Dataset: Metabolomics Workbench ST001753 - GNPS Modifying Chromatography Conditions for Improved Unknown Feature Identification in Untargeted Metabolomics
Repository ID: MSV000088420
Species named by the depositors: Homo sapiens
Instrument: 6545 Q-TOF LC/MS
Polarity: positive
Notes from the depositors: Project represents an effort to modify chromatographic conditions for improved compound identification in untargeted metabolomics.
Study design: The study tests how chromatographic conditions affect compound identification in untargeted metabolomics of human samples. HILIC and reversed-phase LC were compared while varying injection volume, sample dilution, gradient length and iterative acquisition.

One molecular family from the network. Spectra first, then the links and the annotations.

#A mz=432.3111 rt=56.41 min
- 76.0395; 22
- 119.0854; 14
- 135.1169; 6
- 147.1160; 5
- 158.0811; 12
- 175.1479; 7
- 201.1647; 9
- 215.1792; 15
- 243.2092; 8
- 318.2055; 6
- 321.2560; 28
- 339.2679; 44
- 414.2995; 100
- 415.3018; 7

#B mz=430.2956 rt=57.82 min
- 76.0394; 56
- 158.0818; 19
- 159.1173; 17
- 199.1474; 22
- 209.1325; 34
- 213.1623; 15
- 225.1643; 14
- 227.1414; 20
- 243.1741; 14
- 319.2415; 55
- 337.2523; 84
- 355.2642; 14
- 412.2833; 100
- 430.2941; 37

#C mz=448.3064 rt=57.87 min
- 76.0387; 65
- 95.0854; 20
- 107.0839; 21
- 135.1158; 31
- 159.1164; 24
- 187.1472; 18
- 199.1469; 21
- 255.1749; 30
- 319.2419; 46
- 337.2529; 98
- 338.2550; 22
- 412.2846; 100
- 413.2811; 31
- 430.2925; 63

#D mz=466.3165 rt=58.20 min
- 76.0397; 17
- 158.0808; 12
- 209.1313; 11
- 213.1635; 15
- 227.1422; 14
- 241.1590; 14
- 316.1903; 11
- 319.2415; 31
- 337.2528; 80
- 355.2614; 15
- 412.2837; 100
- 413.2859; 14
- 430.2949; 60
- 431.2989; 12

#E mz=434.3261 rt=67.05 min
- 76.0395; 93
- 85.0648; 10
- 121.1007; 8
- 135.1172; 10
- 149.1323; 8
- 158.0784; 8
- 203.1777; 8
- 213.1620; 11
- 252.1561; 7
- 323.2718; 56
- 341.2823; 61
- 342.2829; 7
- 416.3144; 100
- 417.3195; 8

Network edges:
A to E: +2.0150, +H2
B to A: +2.0155, +H2
B to D: +36.0209, +H4O2
C to D: +18.0101, +H2O

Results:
E: The precursor loses H2O (water) to 416.3144. C26H43NO4, [M+H]+: Glycolithocholic acid or an isomer (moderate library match). CC(CCC(=O)NCC(=O)O)C1CCC2C3CCC4CC(O)CCC4(C)C3CCC12C. Belongs to Steroids and steroid derivatives.
A: Ion formula C26H42NO4+; adduct and structure open. Class: Steroids and steroid derivatives.
B: Peaks explained: 412.2833 C26H38NO3+, 337.2523 C24H33O+. Ion formula C26H40NO4+; adduct and structure open. Class: Steroids and steroid derivatives. Possibly an in-source product of C.
D: C26H43NO6, [M+H]+: glycocholic acid or an isomer (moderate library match). CC(CCC(=O)NCC(=O)O)C1CCC2C3C(O)CC4CC(O)CCC4(C)C3CC(O)C12C Alternative with the same formula: glycohyocholic acid (CC(CCC(=O)NCC(=O)O)C1CCC2C3C(O)C(O)C4CC(O)CCC4(C)C3CCC12C). (Lipids and lipid-like molecules / Steroids and steroid derivatives)
C: Ion formula C26H42NO5+; adduct and structure open.
